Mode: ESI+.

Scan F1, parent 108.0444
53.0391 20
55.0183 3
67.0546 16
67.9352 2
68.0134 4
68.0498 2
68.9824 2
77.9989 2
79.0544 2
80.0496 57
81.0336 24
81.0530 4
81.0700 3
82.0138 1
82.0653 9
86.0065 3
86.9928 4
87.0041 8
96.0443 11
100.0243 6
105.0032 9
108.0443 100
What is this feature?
Composition C6H6NO+; not identified further. Estimated probability 0.99. Retention time: 0.0 min.
Candidates, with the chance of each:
3-amino-4-hydroxycyclohexa-2,5-dien-1-one, NC1=CC(=O)C=CC1O as [M+H-H2O]+, p=0.18
Pyridine-3-carbaldehyde, O=Cc1cccnc1 as [M+H]+, p=0.05
not listed, p=0.77

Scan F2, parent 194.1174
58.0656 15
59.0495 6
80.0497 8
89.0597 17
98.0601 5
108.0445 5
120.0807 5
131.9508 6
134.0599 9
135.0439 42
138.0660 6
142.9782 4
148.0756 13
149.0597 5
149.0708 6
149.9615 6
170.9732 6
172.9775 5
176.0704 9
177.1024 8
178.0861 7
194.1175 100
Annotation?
Assigned ions: 178.0861 C10H12NO2+, 148.0756 C9H10NO+, 135.0439 C8H7O2+, 134.0599 C8H8NO+, 80.0497 C5H6N+, 58.0656 C3H8N+. Composition C11H16NO2+; not identified further. Estimated probability 0.99. Retention time: 0.1 min.
Candidates, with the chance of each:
(3-carboxyphenyl)methyl-trimethylazanium, C[N+](C)(C)Cc1cccc(C(=O)O)c1 as [M]+, p=0.21
(4-carboxyphenyl)methyl-trimethylazanium, C[N+](C)(C)Cc1ccc(C(=O)O)cc1 as [M]+, p=0.15
1,3-Benzodioxolylbutanamine, CCC(N)Cc1ccc2c(c1)OCO2 as [M+H]+, p=0.08
C[N+](C)(C)Cc1ccc2c(c1)OCO2 as [M]+ (in silico), p=0.03
not listed, p=0.53

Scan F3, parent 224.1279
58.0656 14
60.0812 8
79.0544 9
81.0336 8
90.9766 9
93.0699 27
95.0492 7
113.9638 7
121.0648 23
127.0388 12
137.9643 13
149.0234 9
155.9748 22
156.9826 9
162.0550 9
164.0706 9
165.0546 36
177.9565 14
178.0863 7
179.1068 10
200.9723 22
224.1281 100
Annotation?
Main product ions: 165.0546 C9H9O3+, 121.0648 C8H9O+, 93.0699 C7H9+, 58.0656 C3H8N+. Composition C12H18NO3+; not identified further. Estimated probability 1.00. Retention time: 0.1 min.

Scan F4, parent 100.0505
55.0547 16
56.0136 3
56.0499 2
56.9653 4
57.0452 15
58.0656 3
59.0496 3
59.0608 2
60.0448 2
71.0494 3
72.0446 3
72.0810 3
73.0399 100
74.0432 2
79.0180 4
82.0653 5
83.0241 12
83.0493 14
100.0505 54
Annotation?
Assigned ions: 83.0241 C3H3N2O+, 73.0399 C2H5N2O+, 57.0452 C2H5N2+. Ion C3H6N3O+, likely [M+H]+ of C3H5N3O; structure open. Estimated probability 0.98. Retention time: 0.1 min.
Candidates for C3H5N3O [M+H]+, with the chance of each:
cyanomethylurea, N#CCNC(N)=O, p=0.13
5-amino-1H-imidazol-4-ol, Nc1[nH]cnc1O, p=0.07
N=C1OC(=N)C1N (in silico), p=0.06
4-amino-1,3-dihydroimidazol-2-one, Nc1c[nH]c(=O)[nH]1, p=0.05
2,5-dihydro-1H-1,3,5-triazin-6-one, O=C1NC=NCN1, p=0.05
not listed, p=0.64

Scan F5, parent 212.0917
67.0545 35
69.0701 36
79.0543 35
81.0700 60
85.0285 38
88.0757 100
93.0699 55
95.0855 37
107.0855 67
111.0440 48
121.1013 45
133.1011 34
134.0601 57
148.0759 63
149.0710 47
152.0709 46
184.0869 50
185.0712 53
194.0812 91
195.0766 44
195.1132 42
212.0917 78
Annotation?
Ion C10H14NO4+, likely [M+H]+ of C10H13NO4; structure open. Estimated probability 0.82. Retention time: 0.1 min.
Candidates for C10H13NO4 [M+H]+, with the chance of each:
4-[2-formyl-5-(hydroxymethyl)pyrrol-1-yl]butanoic acid, O=Cc1ccc(CO)n1CCCC(=O)O, p=0.09
4-(1-hydroxybutyl)-2-nitrophenol, CCCC(O)c1ccc(O)c([N+](=O)[O-])c1, p=0.04
Farinomalein, CC(C)C1=CC(=O)N(CCC(=O)O)C1=O, p=0.04
not listed, p=0.83

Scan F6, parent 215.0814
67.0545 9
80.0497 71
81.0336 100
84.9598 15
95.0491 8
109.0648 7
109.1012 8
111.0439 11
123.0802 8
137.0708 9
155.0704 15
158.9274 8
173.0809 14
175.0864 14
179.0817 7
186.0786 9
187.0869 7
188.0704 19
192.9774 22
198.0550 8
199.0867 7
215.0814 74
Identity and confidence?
Composition C12H11N2O2+; not identified further. Estimated probability 0.98. Retention time: 0.2 min.

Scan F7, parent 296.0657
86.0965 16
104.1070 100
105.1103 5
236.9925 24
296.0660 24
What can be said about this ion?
[M+K]+ of C8H20NO6P: Glycero-3-phosphocholine, C[N+](C)(C)CCOP(=O)([O-])OCC(O)CO. Likely class: Glycerophospholipids. Estimated probability 0.95. Retention time: 0.2 min.
Candidates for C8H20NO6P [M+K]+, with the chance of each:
Glycero-3-phosphocholine, C[N+](C)(C)CCOP(=O)([O-])OCC(O)CO, p=0.95
not listed, p=0.05

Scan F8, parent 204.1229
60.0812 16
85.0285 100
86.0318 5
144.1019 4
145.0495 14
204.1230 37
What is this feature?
Level 2: Acetylcarnitine | C9H18NO4 | [M]+ | C(CC(=O)O)(C[N+](C)(C)C)OC(C)=O A positional isomer or stereoisomer could give the same spectrum. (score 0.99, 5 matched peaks). Retention time: 0.3 min.

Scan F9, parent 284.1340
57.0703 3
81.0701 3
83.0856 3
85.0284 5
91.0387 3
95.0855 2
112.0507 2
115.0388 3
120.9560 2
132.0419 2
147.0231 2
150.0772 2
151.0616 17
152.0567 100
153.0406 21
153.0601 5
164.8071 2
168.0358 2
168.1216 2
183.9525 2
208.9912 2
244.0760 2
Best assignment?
No confident match or formula. Retention time: 0.3 min.

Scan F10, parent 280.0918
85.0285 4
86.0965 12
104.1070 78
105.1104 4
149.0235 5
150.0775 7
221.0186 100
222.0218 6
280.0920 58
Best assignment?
[M+Na]+ of C8H20NO6P: Glycero-3-phosphocholine, C[N+](C)(C)CCOP(=O)([O-])OCC(O)CO. Estimated probability 0.97. Retention time: 0.3 min.
Candidates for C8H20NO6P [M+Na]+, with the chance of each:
Glycero-3-phosphocholine, C[N+](C)(C)CCOP(=O)([O-])OCC(O)CO, p=0.97
not listed, p=0.03

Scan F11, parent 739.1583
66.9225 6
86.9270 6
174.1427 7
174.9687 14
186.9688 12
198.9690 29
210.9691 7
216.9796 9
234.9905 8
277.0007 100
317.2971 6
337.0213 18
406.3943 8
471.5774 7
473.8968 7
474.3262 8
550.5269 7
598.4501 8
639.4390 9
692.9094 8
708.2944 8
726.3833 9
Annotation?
Unassigned. Retention time: 0.4 min.

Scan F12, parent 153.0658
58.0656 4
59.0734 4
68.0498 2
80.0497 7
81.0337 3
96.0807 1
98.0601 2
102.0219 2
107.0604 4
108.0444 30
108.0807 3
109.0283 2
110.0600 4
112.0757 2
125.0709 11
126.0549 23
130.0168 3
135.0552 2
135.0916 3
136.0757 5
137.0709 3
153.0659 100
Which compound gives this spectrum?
Ion C7H9N2O2+, likely [M+H]+ of C7H8N2O2; structure open. Estimated probability 0.85. Retention time: 0.4 min.

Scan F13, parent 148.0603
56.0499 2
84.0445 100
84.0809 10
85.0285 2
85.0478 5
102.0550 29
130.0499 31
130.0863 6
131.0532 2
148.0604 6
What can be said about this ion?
Losses: H2O (water) to 130.0499, CH2O2 (formic acid (or H2O + CO)) to 102.0550. [M+H]+, C5H9NO4, NC(CCC(=O)O)C(=O)O, glutamic acid [level 2] Regioisomers cannot be ruled out by MS2. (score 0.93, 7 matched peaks). Retention time: 0.4 min.

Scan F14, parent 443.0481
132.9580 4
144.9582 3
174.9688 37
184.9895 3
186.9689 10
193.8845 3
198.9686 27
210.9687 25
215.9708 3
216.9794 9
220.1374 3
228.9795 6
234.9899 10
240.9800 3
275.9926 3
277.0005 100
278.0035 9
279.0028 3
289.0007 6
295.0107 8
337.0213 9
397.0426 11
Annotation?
Unassigned. Retention time: 0.4 min.

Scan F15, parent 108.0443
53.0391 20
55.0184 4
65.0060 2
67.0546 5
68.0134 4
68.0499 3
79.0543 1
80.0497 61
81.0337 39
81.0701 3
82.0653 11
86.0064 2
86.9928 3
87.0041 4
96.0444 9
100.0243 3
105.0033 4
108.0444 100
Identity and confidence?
Composition C6H6NO+; not identified further. Estimated probability 0.99. Retention time: 0.4 min.
Candidates, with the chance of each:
3-amino-4-hydroxycyclohexa-2,5-dien-1-one, NC1=CC(=O)C=CC1O as [M+H-H2O]+, p=0.09
Pyridine-3-carbaldehyde, O=Cc1cccnc1 as [M+H]+, p=0.05
not listed, p=0.86

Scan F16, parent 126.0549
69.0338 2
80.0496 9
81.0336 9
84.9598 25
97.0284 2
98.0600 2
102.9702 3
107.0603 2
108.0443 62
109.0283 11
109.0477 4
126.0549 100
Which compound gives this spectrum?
Ion C6H8NO2+, likely [M+H]+ of C6H7NO2; structure open. Likely class: Phenols. Estimated probability 0.96. Retention time: 0.4 min.
Candidates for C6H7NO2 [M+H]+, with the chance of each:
4-aminobenzene-1,3-diol, Nc1ccc(O)cc1O, p=0.06
4-Aminocatechol, Nc1ccc(O)c(O)c1, p=0.06
3-aminobenzene-1,2-diol, Nc1cccc(O)c1O, p=0.06
2-aminobenzene-1,3-diol, Nc1c(O)cccc1O, p=0.05
aminohydroquinone, Nc1cc(O)ccc1O, p=0.04
not listed, p=0.73

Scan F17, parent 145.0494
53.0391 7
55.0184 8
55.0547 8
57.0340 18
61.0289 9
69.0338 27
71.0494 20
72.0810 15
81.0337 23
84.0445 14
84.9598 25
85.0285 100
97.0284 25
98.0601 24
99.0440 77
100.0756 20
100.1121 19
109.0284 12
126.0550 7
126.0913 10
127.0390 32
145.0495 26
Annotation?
Main product ions: 127.0390 C6H7O3+, 99.0440 C5H7O2+, 85.0285 C4H5O2+, 69.0338 C4H5O+. Composition C6H9O4+; not identified further. Estimated probability 1.00. Retention time: 0.5 min.

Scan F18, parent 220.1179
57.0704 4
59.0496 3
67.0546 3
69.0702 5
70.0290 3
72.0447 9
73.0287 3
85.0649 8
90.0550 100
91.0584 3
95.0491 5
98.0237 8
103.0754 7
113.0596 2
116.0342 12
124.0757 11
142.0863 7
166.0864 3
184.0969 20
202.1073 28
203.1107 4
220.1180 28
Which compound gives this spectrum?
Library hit: pantothenic acid; C9H17NO5; [M+H]+; CC(C)(CO)C(O)C(=O)NCCC(=O)O. Regioisomers cannot be ruled out by MS2. Retention time: 0.5 min.

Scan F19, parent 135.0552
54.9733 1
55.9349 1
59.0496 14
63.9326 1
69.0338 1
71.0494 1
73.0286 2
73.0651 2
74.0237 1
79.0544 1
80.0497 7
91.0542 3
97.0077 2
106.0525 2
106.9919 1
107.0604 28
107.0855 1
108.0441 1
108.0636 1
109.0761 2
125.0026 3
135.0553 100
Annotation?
Composition C7H7N2O+; not identified further. Estimated probability 1.00. Retention time: 0.5 min.

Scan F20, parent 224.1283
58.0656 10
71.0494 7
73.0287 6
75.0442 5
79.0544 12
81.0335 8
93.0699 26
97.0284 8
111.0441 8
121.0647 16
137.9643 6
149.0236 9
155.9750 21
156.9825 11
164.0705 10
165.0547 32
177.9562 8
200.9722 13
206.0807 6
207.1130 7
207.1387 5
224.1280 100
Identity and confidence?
Composition C12H18NO3+; not identified further. Estimated probability 1.00. Retention time: 0.6 min.

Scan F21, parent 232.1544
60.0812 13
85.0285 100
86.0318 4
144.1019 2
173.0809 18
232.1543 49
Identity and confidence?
Lipid CAR 4:0 (C11H21NO4, [M+H]+), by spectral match. Retention time: 0.6 min.

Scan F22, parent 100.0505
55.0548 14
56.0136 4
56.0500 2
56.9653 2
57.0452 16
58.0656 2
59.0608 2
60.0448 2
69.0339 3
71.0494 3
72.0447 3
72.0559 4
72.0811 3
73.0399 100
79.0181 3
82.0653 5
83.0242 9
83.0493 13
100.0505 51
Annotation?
Ion C3H6N3O+, likely [M+H]+ of C3H5N3O; structure open. Estimated probability 0.98. Retention time: 0.7 min.
Candidates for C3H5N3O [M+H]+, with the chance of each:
cyanomethylurea, N#CCNC(N)=O, p=0.13
5-amino-1H-imidazol-4-ol, Nc1[nH]cnc1O, p=0.07
N=C1OC(=N)C1N (in silico), p=0.06
4-amino-1,3-dihydroimidazol-2-one, Nc1c[nH]c(=O)[nH]1, p=0.05
2,5-dihydro-1H-1,3,5-triazin-6-one, O=C1NC=NCN1, p=0.05
not listed, p=0.64

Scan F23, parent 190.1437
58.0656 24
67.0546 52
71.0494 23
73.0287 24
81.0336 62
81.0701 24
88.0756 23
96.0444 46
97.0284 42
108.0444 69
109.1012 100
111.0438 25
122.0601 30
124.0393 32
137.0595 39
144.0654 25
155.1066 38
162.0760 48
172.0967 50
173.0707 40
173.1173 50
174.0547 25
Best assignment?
Composition C9H20NO3+; not identified further. Estimated probability 0.94. Retention time: 0.7 min.

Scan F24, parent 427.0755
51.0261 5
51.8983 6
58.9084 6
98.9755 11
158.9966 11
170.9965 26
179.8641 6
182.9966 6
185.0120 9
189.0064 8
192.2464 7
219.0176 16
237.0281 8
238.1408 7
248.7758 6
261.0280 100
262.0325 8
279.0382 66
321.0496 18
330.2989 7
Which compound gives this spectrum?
Unassigned. Retention time: 0.7 min.

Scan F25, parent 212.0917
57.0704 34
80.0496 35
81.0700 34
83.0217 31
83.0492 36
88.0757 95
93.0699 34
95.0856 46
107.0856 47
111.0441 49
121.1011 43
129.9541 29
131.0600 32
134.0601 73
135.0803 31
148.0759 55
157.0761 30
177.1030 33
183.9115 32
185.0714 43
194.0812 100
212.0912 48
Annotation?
Unassigned. Retention time: 0.8 min.

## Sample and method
Species: Homo sapiens
Acquired on: Q Exactive
Material: human milk
Repository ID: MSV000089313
